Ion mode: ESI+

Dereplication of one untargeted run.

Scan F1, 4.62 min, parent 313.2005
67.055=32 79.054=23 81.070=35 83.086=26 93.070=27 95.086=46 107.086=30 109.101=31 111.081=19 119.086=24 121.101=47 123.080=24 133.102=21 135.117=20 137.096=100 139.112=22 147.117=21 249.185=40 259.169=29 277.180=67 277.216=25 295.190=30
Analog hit: FA 18:2;O3 | [M+H-H2O]+ | delta +1.9793 | +O -CH2. Ion formula C17H29O5+. The link is tentative.
Peak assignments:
- 295.190 C17H27O4+ (loss of H2O)
- 277.180 C17H25O3+ (loss of 2 H2O)
- 259.169 C17H23O2+ (loss of 3 H2O)
- 147.117 C11H15+ (loss of C6H14O5)
- 137.096 C9H13O+ (loss of C8H16O4)
- 135.117 C10H15+ (loss of C7H14O5)
- 133.102 C10H13+ (loss of C7H16O5)
- 123.080 C8H11O+ (loss of C9H18O4)
- 121.101 C9H13+ (loss of C8H16O5)
- 119.086 C9H11+ (loss of C8H18O5)
- 111.081 C7H11O+
- 109.101 C8H13+
- 107.086 C8H11+
- 95.086 C7H11+
- 93.070 C7H9+
- 83.086 C6H11+
- 81.070 C6H9+
- 79.054 C6H7+
- 67.055 C5H7+

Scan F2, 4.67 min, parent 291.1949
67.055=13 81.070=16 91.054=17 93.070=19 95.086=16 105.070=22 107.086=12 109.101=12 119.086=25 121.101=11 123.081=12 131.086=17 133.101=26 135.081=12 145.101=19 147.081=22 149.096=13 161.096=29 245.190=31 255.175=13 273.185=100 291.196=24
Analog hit: Prostaglandin A1 | CCCCCC(O)C=CC1C=CC(=O)C1CCCCCCC(=O)O | [M+H-H2O]+ | delta -28.0313 | -C2H4. Ion formula C18H27O3+. Treat the relationship as a lead only.
Peak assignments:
- 291.196 precursor
- 273.185 C18H25O2+ (loss of H2O)
- 255.175 C18H23O+ (loss of 2 H2O)
- 245.190 C17H25O+ (loss of CH2O2)
- 161.096 C11H13O+ (loss of C7H14O2)
- 147.081 C10H11O+ (loss of C8H16O2)
- 145.101 C11H13+ (loss of C7H14O3)
- 135.081 C9H11O+ (loss of C9H16O2)
- 133.101 C10H13+ (loss of C8H14O3)
- 131.086 C10H11+ (loss of C8H16O3)
- 123.081 C8H11O+ (loss of C10H16O2)
- 119.086 C9H11+ (loss of C9H16O3)
- 109.101 C8H13+ (loss of C10H14O3)
- 107.086 C8H11+ (loss of C10H16O3)
- 105.070 C8H9+ (loss of C10H18O3)
- 95.086 C7H11+ (loss of C11H16O3)
- 93.070 C7H9+ (loss of C11H18O3)
- 91.054 C7H7+
- 81.070 C6H9+
- 67.055 C5H7+

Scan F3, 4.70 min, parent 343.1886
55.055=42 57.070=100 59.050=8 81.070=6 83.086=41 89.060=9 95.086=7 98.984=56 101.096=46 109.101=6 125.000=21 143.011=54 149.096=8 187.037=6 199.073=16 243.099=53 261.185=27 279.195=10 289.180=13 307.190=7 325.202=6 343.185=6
Likely formula C14H31O7P ([M+H]+, ion C14H32O7P+). Confidence 0.93.
Peak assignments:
- 343.185 precursor
- 243.099 C8H20O6P+ (loss of C6H12O)
- 199.073 C6H16O5P+ (loss of C8H16O2)
- 187.037 C4H12O6P+ (loss of C10H20O)
- 149.096 C10H13O+ (loss of C4H19O6P)
- 143.011 C2H8O5P+
- 125.000 C2H6O4P+
- 109.101 C8H13+
- 101.096 C6H13O+
- 98.984 H4O4P+
- 95.086 C7H11+
- 89.060 C4H9O2+
- 83.086 C6H11+
- 81.070 C6H9+
- 59.050 C3H7O+
- 57.070 C4H9+
- 55.055 C4H7+
Candidates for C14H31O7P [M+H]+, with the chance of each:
- bis(2-butoxyethyl) 2-hydroxyethyl phosphate, CCCCOCCOP(=O)(OCCO)OCCOCCCC: 0.30
- CCCCOCCOCCOP(=O)(O)OCCOCCCC (in silico): 0.11
- something else: 0.59

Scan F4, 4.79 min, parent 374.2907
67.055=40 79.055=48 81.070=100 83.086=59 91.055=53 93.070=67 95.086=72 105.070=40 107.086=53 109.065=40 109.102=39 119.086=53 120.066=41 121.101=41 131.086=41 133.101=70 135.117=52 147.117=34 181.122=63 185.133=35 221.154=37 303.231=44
Composition C20H40NO5+; not identified further. Confidence 1.00.
Peak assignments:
- 303.231 C20H31O2+ (loss of H9NO3)
- 185.133 C14H17+ (loss of C6H23NO5)
- 181.122 C11H17O2+ (loss of C9H23NO3)
- 147.117 C11H15+
- 135.117 C10H15+
- 133.101 C10H13+
- 131.086 C10H11+
- 121.101 C9H13+
- 119.086 C9H11+
- 109.102 C8H13+
- 109.065 C7H9O+
- 107.086 C8H11+
- 105.070 C8H9+
- 95.086 C7H11+
- 93.070 C7H9+
- 91.055 C7H7+
- 83.086 C6H11+
- 81.070 C6H9+
- 79.055 C6H7+
- 67.055 C5H7+

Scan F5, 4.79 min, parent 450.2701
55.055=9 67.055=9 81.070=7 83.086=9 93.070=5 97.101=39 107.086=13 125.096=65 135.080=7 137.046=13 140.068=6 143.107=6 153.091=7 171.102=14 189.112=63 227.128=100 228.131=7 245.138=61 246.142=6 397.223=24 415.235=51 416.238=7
Best ion formula, uncertain: C21H40NO9+.
Peak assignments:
- 415.235 C21H35O8+ (loss of H2O + NH3)
- 397.223 C21H33O7+ (loss of 2 H2O + NH3)
- 245.138 C12H21O5+
- 227.128 C12H19O4+
- 189.112 C9H17O4+
- 171.102 C9H15O3+
- 153.091 C9H13O2+
- 143.107 C8H15O2+
- 135.080 C9H11O+
- 125.096 C8H13O+
- 107.086 C8H11+
- 97.101 C7H13+
- 93.070 C7H9+
- 83.086 C6H11+
- 81.070 C6H9+
- 67.055 C5H7+
- 55.055 C4H7+

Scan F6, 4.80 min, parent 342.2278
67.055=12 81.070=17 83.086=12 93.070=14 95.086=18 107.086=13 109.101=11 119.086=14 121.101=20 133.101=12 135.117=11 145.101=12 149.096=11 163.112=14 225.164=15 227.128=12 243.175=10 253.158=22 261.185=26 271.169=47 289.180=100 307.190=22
Likely formula C18H28O5 ([M+NH4]+, ion C18H32NO5+). Confidence 0.96.
Peak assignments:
- 307.190 C18H27O4+ (loss of H2O + NH3)
- 289.180 C18H25O3+ (loss of 2 H2O + NH3)
- 271.169 C18H23O2+ (loss of H9NO3)
- 261.185 C17H25O2+ (loss of CH7NO3)
- 253.158 C18H21O+ (loss of H11NO4)
- 243.175 C17H23O+ (loss of CH9NO4)
- 227.128 C12H19O4+ (loss of C6H13NO)
- 225.164 C17H21+ (loss of CH11NO5)
- 163.112 C11H15O+ (loss of C7H17NO4)
- 149.096 C10H13O+ (loss of C8H19NO4)
- 145.101 C11H13+ (loss of C7H19NO5)
- 135.117 C10H15+
- 133.101 C10H13+
- 121.101 C9H13+
- 119.086 C9H11+
- 109.101 C8H13+
- 107.086 C8H11+
- 95.086 C7H11+
- 93.070 C7H9+
- 83.086 C6H11+
- 81.070 C6H9+
- 67.055 C5H7+

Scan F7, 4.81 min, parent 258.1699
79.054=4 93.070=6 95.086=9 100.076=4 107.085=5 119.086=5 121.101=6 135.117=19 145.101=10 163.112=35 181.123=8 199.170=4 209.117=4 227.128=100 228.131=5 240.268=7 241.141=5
Likely formula C13H20O4 ([M+NH4]+, ion C13H24NO4+). Confidence 0.98.
Peak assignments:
- 227.128 C12H19O4+ (loss of CH5N)
- 199.170 C12H23O2+ (loss of CHNO2)
- 181.123 C11H17O2+ (loss of C2H7NO2)
- 163.112 C11H15O+ (loss of C2H9NO3)
- 145.101 C11H13+ (loss of C2H11NO4)
- 135.117 C10H15+ (loss of C3H9NO4)
- 121.101 C9H13+ (loss of C4H11NO4)
- 119.086 C9H11+ (loss of C4H13NO4)
- 107.085 C8H11+ (loss of C5H13NO4)
- 95.086 C7H11+ (loss of C6H13NO4)
- 93.070 C7H9+ (loss of C6H15NO4)

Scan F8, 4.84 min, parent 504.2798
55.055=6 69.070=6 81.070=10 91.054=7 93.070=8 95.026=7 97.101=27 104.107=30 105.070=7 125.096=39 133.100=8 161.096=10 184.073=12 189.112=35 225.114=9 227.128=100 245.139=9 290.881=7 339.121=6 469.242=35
Composition C24H42NO10+; not identified further. Confidence 0.97.
Peak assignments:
- 469.242 C24H37O9+ (loss of H2O + NH3)
- 245.139 C12H21O5+
- 227.128 C12H19O4+
- 189.112 C9H17O4+
- 184.073 C9H12O4+•
- 161.096 C11H13O+
- 125.096 C8H13O+
- 105.070 C8H9+
- 97.101 C7H13+
- 93.070 C7H9+
- 91.054 C7H7+
- 81.070 C6H9+
- 69.070 C5H9+
- 55.055 C4H7+

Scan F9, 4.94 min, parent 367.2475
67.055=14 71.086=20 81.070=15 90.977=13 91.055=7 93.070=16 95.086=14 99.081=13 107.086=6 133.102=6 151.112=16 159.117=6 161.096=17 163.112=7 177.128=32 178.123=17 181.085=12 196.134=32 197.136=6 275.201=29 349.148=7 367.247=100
Composition C21H35O5+; not identified further. Confidence 1.00.
Peak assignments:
- 367.247 precursor
- 275.201 C18H27O2+ (loss of C3H8O3)
- 177.128 C12H17O+ (loss of C9H18O4)
- 163.112 C11H15O+
- 161.096 C11H13O+
- 159.117 C12H15+
- 151.112 C10H15O+
- 133.102 C10H13+
- 107.086 C8H11+
- 99.081 C6H11O+
- 95.086 C7H11+
- 93.070 C7H9+
- 91.055 C7H7+
- 81.070 C6H9+
- 71.086 C5H11+
- 67.055 C5H7+

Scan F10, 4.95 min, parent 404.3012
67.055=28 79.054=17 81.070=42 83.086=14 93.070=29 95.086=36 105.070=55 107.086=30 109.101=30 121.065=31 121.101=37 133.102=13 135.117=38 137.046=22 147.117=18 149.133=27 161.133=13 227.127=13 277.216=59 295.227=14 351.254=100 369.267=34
Likely formula C21H38O6 ([M+NH4]+, ion C21H42NO6+). Confidence 0.96.
Peak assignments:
- 351.254 C21H35O4+ (loss of 2 H2O + NH3)
- 295.227 C18H31O3+ (loss of C3H11NO3)
- 277.216 C18H29O2+ (loss of C3H13NO4)
- 161.133 C12H17+
- 149.133 C11H17+
- 147.117 C11H15+
- 135.117 C10H15+
- 133.102 C10H13+
- 121.101 C9H13+
- 121.065 C8H9O+
- 109.101 C8H13+
- 107.086 C8H11+
- 105.070 C8H9+
- 95.086 C7H11+
- 93.070 C7H9+
- 83.086 C6H11+
- 81.070 C6H9+
- 79.054 C6H7+
- 67.055 C5H7+

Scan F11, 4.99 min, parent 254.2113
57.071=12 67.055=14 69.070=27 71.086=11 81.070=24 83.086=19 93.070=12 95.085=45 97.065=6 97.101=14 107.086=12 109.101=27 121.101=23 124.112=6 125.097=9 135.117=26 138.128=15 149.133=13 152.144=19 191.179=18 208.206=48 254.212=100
Composition C15H28NO2+; not identified further. Confidence 0.99.
Peak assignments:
- 254.212 precursor
- 208.206 C14H26N+ (loss of CH2O2)
- 191.179 C14H23+ (loss of CH5NO2)
- 152.144 C10H18N+ (loss of C5H10O2)
- 149.133 C11H17+ (loss of C4H11NO2)
- 138.128 C9H16N+ (loss of C6H12O2)
- 135.117 C10H15+ (loss of C5H13NO2)
- 125.097 C8H13O+ (loss of C7H15NO)
- 124.112 C8H14N+ (loss of C7H14O2)
- 121.101 C9H13+ (loss of C6H15NO2)
- 109.101 C8H13+ (loss of C7H15NO2)
- 107.086 C8H11+ (loss of C7H17NO2)
- 97.101 C7H13+ (loss of C8H15NO2)
- 97.065 C6H9O+ (loss of C9H19NO)
- 95.085 C7H11+ (loss of C8H17NO2)
- 93.070 C7H9+ (loss of C8H19NO2)
- 83.086 C6H11+ (loss of C9H17NO2)
- 81.070 C6H9+ (loss of C9H19NO2)
- 71.086 C5H11+ (loss of C10H17NO2)
- 69.070 C5H9+ (loss of C10H19NO2)
- 67.055 C5H7+ (loss of C10H21NO2)
- 57.071 C4H9+ (loss of C11H19NO2)

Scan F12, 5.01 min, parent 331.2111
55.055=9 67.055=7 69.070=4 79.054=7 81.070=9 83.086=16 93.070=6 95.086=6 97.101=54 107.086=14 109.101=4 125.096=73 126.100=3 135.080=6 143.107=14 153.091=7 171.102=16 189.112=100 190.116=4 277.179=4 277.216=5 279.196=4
Likely formula C17H30O6 ([M+H]+, ion C17H31O6+). Confidence 0.98.
Peak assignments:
- 189.112 C9H17O4+ (loss of C8H14O2)
- 171.102 C9H15O3+ (loss of C8H16O3)
- 153.091 C9H13O2+ (loss of C8H18O4)
- 143.107 C8H15O2+ (loss of C9H16O4)
- 135.080 C9H11O+ (loss of C8H20O5)
- 125.096 C8H13O+
- 109.101 C8H13+
- 107.086 C8H11+
- 97.101 C7H13+
- 95.086 C7H11+
- 93.070 C7H9+
- 83.086 C6H11+
- 81.070 C6H9+
- 79.054 C6H7+
- 67.055 C5H7+
- 55.055 C4H7+
Candidates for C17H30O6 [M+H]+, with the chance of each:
- O=C(O)CCCCCCCOC(=O)CCCCCCCC(=O)O (in silico): 0.10
- something else: 0.90

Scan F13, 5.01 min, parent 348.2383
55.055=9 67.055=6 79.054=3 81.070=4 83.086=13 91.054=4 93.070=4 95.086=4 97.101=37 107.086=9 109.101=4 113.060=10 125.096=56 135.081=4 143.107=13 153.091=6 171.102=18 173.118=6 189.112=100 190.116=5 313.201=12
Likely formula C17H30O6 ([M+NH4]+, ion C17H34NO6+). Class: Fatty Acyls. Confidence 0.96.
Peak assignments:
- 313.201 C17H29O5+ (loss of H2O + NH3)
- 189.112 C9H17O4+ (loss of C8H17NO2)
- 173.118 C9H17O3+ (loss of C8H17NO3)
- 171.102 C9H15O3+ (loss of C8H19NO3)
- 153.091 C9H13O2+ (loss of C8H21NO4)
- 143.107 C8H15O2+
- 135.081 C9H11O+
- 125.096 C8H13O+
- 113.060 C6H9O2+
- 107.086 C8H11+
- 97.101 C7H13+
- 83.086 C6H11+
- 81.070 C6H9+
- 67.055 C5H7+
- 55.055 C4H7+

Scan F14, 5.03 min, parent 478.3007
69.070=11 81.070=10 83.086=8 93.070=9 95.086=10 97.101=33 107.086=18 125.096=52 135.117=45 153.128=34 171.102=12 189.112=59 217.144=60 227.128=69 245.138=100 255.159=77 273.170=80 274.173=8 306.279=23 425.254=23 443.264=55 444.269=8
Composition C23H44NO9+; not identified further. Class: Glycerolipids. Confidence 1.00.
Peak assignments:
- 443.264 C23H39O8+ (loss of H2O + NH3)
- 425.254 C23H37O7+ (loss of 2 H2O + NH3)
- 306.279 C20H36NO+ (loss of C3H8O8)
- 273.170 C14H25O5+
- 255.159 C14H23O4+
- 245.138 C12H21O5+
- 227.128 C12H19O4+
- 217.144 C11H21O4+
- 189.112 C9H17O4+
- 171.102 C9H15O3+
- 153.128 C10H17O+
- 135.117 C10H15+
- 125.096 C8H13O+
- 107.086 C8H11+
- 97.101 C7H13+
- 95.086 C7H11+
- 93.070 C7H9+
- 83.086 C6H11+
- 81.070 C6H9+
- 69.070 C5H9+

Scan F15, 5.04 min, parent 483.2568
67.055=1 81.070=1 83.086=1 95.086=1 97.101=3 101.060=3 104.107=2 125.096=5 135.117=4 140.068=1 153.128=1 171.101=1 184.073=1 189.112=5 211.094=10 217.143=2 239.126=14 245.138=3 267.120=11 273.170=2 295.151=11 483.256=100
Likely formula C23H40O9 ([M+Na]+, ion C23H40NaO9+). Class: Glycerolipids. Confidence 0.95.
Peak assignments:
- 483.256 precursor
- 295.151 C14H24NaO5+ (loss of C9H16O4)
- 273.170 C14H25O5+
- 267.120 C12H20NaO5+
- 245.138 C12H21O5+
- 239.126 C11H20NaO4+
- 217.143 C11H21O4+
- 211.094 C9H16NaO4+
- 189.112 C9H17O4+
- 171.101 C9H15O3+
- 153.128 C10H17O+
- 135.117 C10H15+
- 125.096 C8H13O+
- 101.060 C5H9O2+
- 97.101 C7H13+
- 95.086 C7H11+
- 83.086 C6H11+
- 81.070 C6H9+
- 67.055 C5H7+
Candidates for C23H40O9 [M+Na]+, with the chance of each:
- CCOC(=O)CCCCCCCC(=O)OCC(CO)OC(=O)CCCCCCCC(=O)O (in silico): 0.07
- CCOC(=O)CCCCCCCC(=O)OCC(O)COC(=O)CCCCCCCC(=O)O (in silico): 0.03
- something else: 0.90

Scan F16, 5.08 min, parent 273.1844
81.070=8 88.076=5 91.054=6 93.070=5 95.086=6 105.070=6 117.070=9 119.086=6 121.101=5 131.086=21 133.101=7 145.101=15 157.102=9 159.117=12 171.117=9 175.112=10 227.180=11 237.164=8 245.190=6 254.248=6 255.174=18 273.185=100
Composition C18H25O2+; not identified further. Confidence 0.99.
Peak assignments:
- 273.185 precursor
- 255.174 C18H23O+ (loss of H2O)
- 245.190 C17H25O+ (loss of CO)
- 237.164 C18H21+ (loss of 2 H2O)
- 227.180 C17H23+ (loss of CH2O2)
- 175.112 C12H15O+ (loss of C6H10O)
- 171.117 C13H15+ (loss of C5H10O2)
- 159.117 C12H15+ (loss of C6H10O2)
- 157.102 C12H13+ (loss of C6H12O2)
- 145.101 C11H13+ (loss of C7H12O2)
- 133.101 C10H13+ (loss of C8H12O2)
- 131.086 C10H11+ (loss of C8H14O2)
- 121.101 C9H13+ (loss of C9H12O2)
- 119.086 C9H11+ (loss of C9H14O2)
- 117.070 C9H9+ (loss of C9H16O2)
- 105.070 C8H9+ (loss of C10H16O2)
- 95.086 C7H11+ (loss of C11H14O2)
- 93.070 C7H9+ (loss of C11H16O2)
- 91.054 C7H7+ (loss of C11H18O2)
- 81.070 C6H9+ (loss of C12H16O2)

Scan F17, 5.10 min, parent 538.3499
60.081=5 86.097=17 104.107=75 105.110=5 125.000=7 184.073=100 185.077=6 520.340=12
[M+H]+ of LPC 18:1;O, C26H52NO8P. Confidence 0.91.
Peak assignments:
- 520.340 C26H51NO7P+ (loss of H2O)
- 184.073 C5H15NO4P+
- 125.000 C2H6O4P+
- 104.107 C5H14NO+
- 86.097 C5H12N+
- 60.081 C3H10N+

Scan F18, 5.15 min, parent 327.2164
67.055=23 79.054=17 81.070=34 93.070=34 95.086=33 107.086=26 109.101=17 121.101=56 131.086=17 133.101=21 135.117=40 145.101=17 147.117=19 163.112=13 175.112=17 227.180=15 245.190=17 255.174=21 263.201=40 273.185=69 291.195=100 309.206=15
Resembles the [M+H-H2O]+ spectrum of FA 18:2;O3 (m/z 311.2217); the precursor differs by +O. That gives C18H31O5+. Reads as an extra oxygen (hydroxylated or oxidized form). The formula is firmer than the structure.
Peak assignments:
- 309.206 C18H29O4+ (loss of H2O)
- 291.195 C18H27O3+ (loss of 2 H2O)
- 273.185 C18H25O2+ (loss of 3 H2O)
- 255.174 C18H23O+ (loss of H8O4)
- 245.190 C17H25O+ (loss of CH6O4)
- 175.112 C12H15O+ (loss of C6H16O4)
- 163.112 C11H15O+ (loss of C7H16O4)
- 147.117 C11H15+ (loss of C7H16O5)
- 145.101 C11H13+ (loss of C7H18O5)
- 135.117 C10H15+ (loss of C8H16O5)
- 133.101 C10H13+ (loss of C8H18O5)
- 131.086 C10H11+ (loss of C8H20O5)
- 121.101 C9H13+
- 109.101 C8H13+
- 107.086 C8H11+
- 95.086 C7H11+
- 93.070 C7H9+
- 81.070 C6H9+
- 79.054 C6H7+
- 67.055 C5H7+

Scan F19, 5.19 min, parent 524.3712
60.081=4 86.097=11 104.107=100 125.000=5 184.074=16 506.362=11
Composition C26H55NO7P+; not identified further. Class: Glycerophospholipids. Confidence 1.00.
Peak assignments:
- 506.362 C26H53NO6P+ (loss of H2O)
- 184.074 C5H15NO4P+
- 125.000 C2H6O4P+
- 104.107 C5H14NO+
- 86.097 C5H12N+

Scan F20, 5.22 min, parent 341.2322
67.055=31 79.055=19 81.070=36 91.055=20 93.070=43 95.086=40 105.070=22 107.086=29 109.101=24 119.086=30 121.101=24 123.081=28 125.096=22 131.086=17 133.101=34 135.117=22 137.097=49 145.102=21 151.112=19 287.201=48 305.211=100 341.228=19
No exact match. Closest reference: FA 18:2;O3 ([M+H-H2O]+ 311.2217), shifted by +30.0106 (+CH2O). Ion formula C19H33O5+. The formula is firmer than the structure.
Peak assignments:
- 305.211 C19H29O3+ (loss of 2 H2O)
- 287.201 C19H27O2+ (loss of 3 H2O)
- 151.112 C10H15O+ (loss of C9H18O4)
- 145.102 C11H13+ (loss of C8H20O5)
- 137.097 C9H13O+
- 135.117 C10H15+
- 133.101 C10H13+
- 131.086 C10H11+
- 125.096 C8H13O+
- 123.081 C8H11O+
- 121.101 C9H13+
- 119.086 C9H11+
- 109.101 C8H13+
- 107.086 C8H11+
- 105.070 C8H9+
- 95.086 C7H11+
- 93.070 C7H9+
- 91.055 C7H7+
- 81.070 C6H9+
- 79.055 C6H7+
- 67.055 C5H7+

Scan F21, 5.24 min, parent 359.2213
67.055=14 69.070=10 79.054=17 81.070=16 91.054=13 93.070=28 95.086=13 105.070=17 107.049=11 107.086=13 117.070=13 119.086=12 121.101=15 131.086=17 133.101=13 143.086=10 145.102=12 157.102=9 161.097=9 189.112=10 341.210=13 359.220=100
Composition C22H31O4+; not identified further. Confidence 1.00.
Peak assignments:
- 359.220 precursor
- 341.210 C22H29O3+ (loss of H2O)
- 189.112 C9H17O4+ (loss of C13H14)
- 161.097 C11H13O+ (loss of C11H18O3)
- 157.102 C12H13+
- 145.102 C11H13+
- 143.086 C11H11+
- 133.101 C10H13+
- 131.086 C10H11+
- 121.101 C9H13+
- 119.086 C9H11+
- 117.070 C9H9+
- 107.086 C8H11+
- 107.049 C7H7O+
- 105.070 C8H9+
- 95.086 C7H11+
- 93.070 C7H9+
- 91.054 C7H7+
- 81.070 C6H9+
- 79.054 C6H7+
- 69.070 C5H9+
- 67.055 C5H7+

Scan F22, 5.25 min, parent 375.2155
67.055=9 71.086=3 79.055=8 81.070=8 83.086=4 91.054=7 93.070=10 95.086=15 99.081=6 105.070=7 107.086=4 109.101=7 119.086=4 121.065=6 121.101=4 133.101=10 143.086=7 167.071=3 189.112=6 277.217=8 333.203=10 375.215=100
Composition C22H31O5+; not identified further. Confidence 1.00.
Peak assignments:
- 375.215 precursor
- 277.217 C18H29O2+ (loss of C4H2O3)
- 189.112 C9H17O4+ (loss of C13H14O)
- 167.071 C9H11O3+
- 143.086 C11H11+
- 133.101 C10H13+
- 121.101 C9H13+
- 121.065 C8H9O+
- 119.086 C9H11+
- 109.101 C8H13+
- 107.086 C8H11+
- 105.070 C8H9+
- 99.081 C6H11O+
- 95.086 C7H11+
- 93.070 C7H9+
- 91.054 C7H7+
- 83.086 C6H11+
- 81.070 C6H9+
- 79.055 C6H7+
- 71.086 C5H11+
- 67.055 C5H7+

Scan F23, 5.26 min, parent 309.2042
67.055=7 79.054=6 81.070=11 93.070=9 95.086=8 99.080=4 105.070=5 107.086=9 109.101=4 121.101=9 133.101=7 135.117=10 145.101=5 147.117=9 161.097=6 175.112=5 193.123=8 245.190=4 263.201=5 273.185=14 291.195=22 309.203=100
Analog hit: FA 18:2;O3 | [M+H-2H2O]+ | delta +15.9949 | +O. That gives C18H29O4+. Reads as an extra oxygen (hydroxylated or oxidized form). The formula is firmer than the structure.
Peak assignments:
- 309.203 precursor
- 291.195 C18H27O3+ (loss of H2O)
- 273.185 C18H25O2+ (loss of 2 H2O)
- 263.201 C17H27O2+ (loss of CH2O2)
- 245.190 C17H25O+ (loss of CH2O2 + H2O)
- 175.112 C12H15O+ (loss of C6H14O3)
- 161.097 C11H13O+ (loss of C7H16O3)
- 147.117 C11H15+ (loss of C7H14O4)
- 145.101 C11H13+ (loss of C7H16O4)
- 135.117 C10H15+ (loss of C8H14O4)
- 133.101 C10H13+ (loss of C8H16O4)
- 121.101 C9H13+ (loss of C9H16O4)
- 109.101 C8H13+
- 107.086 C8H11+
- 105.070 C8H9+
- 99.080 C6H11O+
- 95.086 C7H11+
- 93.070 C7H9+
- 81.070 C6H9+
- 79.054 C6H7+
- 67.055 C5H7+

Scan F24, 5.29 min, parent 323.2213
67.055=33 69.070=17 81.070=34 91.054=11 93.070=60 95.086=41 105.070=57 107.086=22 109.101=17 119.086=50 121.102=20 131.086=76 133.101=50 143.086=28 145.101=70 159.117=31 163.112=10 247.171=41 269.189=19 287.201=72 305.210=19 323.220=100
Composition C19H31O4+; not identified further. Confidence 0.99.
Peak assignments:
- 323.220 precursor
- 305.210 C19H29O3+ (loss of H2O)
- 287.201 C19H27O2+ (loss of 2 H2O)
- 163.112 C11H15O+ (loss of C8H16O3)
- 159.117 C12H15+ (loss of C7H16O4)
- 145.101 C11H13+ (loss of C8H18O4)
- 143.086 C11H11+ (loss of C8H20O4)
- 133.101 C10H13+ (loss of C9H18O4)
- 131.086 C10H11+ (loss of C9H20O4)
- 121.102 C9H13+
- 119.086 C9H11+
- 109.101 C8H13+
- 107.086 C8H11+
- 105.070 C8H9+
- 95.086 C7H11+
- 93.070 C7H9+
- 91.054 C7H7+
- 81.070 C6H9+
- 69.070 C5H9+
- 67.055 C5H7+

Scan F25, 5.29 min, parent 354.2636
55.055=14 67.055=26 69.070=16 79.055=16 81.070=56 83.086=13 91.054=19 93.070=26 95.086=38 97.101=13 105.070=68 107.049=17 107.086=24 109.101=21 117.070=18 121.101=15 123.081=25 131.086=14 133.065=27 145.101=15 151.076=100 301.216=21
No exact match. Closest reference: rosiptor, C=C1CCC2C(CN)C(C3(C)CCC(O)CC3CO)CCC12C ([M+H]+ 322.2741), shifted by +31.9898 (+O2). So [M+H]+ of C20H35NO4. Treat the relationship as a lead only.
Peak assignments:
- 151.076 C9H11O2+
- 145.101 C11H13+
- 131.086 C10H11+
- 121.101 C9H13+
- 117.070 C9H9+
- 109.101 C8H13+
- 107.086 C8H11+
- 105.070 C8H9+
- 97.101 C7H13+
- 95.086 C7H11+
- 93.070 C7H9+
- 91.054 C7H7+
- 83.086 C6H11+
- 81.070 C6H9+
- 79.055 C6H7+
- 69.070 C5H9+
- 67.055 C5H7+
- 55.055 C4H7+
